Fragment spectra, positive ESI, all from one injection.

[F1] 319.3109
Abundant, 30-100%:
319.3106 [C21H39N2+ (precursor)]
Less abundant, 10-30%:
109.0764 [C6H9N2+]
Low abundance, 0-10%:
108.0687 [C6H8N2+•],110.0816,121.0765 [C7H9N2+],122.0847 [C7H10N2+•],135.0924 [C8H11N2+],137.1066,302.2843,304.2872
The ion is C21H39N2+. Eluted at 626 s.

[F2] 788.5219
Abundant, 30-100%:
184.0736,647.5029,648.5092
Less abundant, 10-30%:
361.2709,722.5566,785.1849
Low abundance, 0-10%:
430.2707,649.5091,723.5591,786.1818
Level 4: C45H75NO8P+. Eluted at 626 s.

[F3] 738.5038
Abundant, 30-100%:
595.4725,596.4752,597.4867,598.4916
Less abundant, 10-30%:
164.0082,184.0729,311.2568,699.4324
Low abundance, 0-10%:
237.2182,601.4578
The ion is C41H73NO8P+. Likely class: Glycerophospholipids. Eluted at 627 s.

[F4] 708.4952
Abundant, 30-100%:
359.2585 [C23H35O3+]
Less abundant, 10-30%:
184.0740,252.2687 [C17H34N+],265.2520,350.2469 [C17H37NO4P+],360.2621
Low abundance, 0-10%:
119.0854 [C9H11+],131.0848,351.2490,567.4794 [C38H63O3+]
The ion is C40H71NO7P+. Likely class: Glycerophospholipids. Eluted at 628 s.

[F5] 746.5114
Abundant, 30-100%:
184.0735,359.2588 [C23H35O3+]
Less abundant, 10-30%:
146.9808,290.2850 [C20H36N+],335.2548,360.2600,361.2679,388.2614 [C20H39NO4P+],605.4896,743.4860
The ion is C43H73NO7P+. Likely class: Glycerophospholipids. Eluted at 633 s.

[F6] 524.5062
Abundant, 30-100%:
250.2531 [C17H32N+]
Less abundant, 10-30%:
238.2528 [C16H32N+],251.2565,264.2693 [C18H34N+],268.2640 [C17H34NO+]
Low abundance, 0-10%:
236.2377,239.2558,265.2708,269.2660,506.4925
Ion C33H66NO3+, likely [M+H]+ of C33H65NO3; structure open. Likely class: Sphingolipids. Eluted at 662 s.

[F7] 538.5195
Abundant, 30-100%:
264.2688 [C18H34N+]
Less abundant, 10-30%:
236.2372 [C16H30N+],252.2688 [C17H34N+],265.2720,282.2791
Low abundance, 0-10%:
224.2377,237.2408,254.2477,283.2836,520.5093
ceramide; Cer 18:1;O2/16:0; C34H67NO3; [M+H]+. Eluted at 681 s.

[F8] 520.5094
Abundant, 30-100%:
264.2682
Less abundant, 10-30%:
236.2371 [C16H30N+],265.2719,282.2785
Low abundance, 0-10%:
224.2394,237.2415,252.2684,254.2474,256.2642,283.2798
Lipid: Cer 18:1;O2/16:0 (C34H67NO3, [M+H-H2O]+). Double-bond positions are not determined. Eluted at 682 s.

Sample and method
Source given for the study: food metagenome
Acquired on: maXis
Study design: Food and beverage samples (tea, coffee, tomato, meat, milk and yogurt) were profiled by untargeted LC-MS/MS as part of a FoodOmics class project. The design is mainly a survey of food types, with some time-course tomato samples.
This injection: extract: ethanol; material: beef; method: C18 reversed-phase UHPLC, maXis Impact, positive mode
Project: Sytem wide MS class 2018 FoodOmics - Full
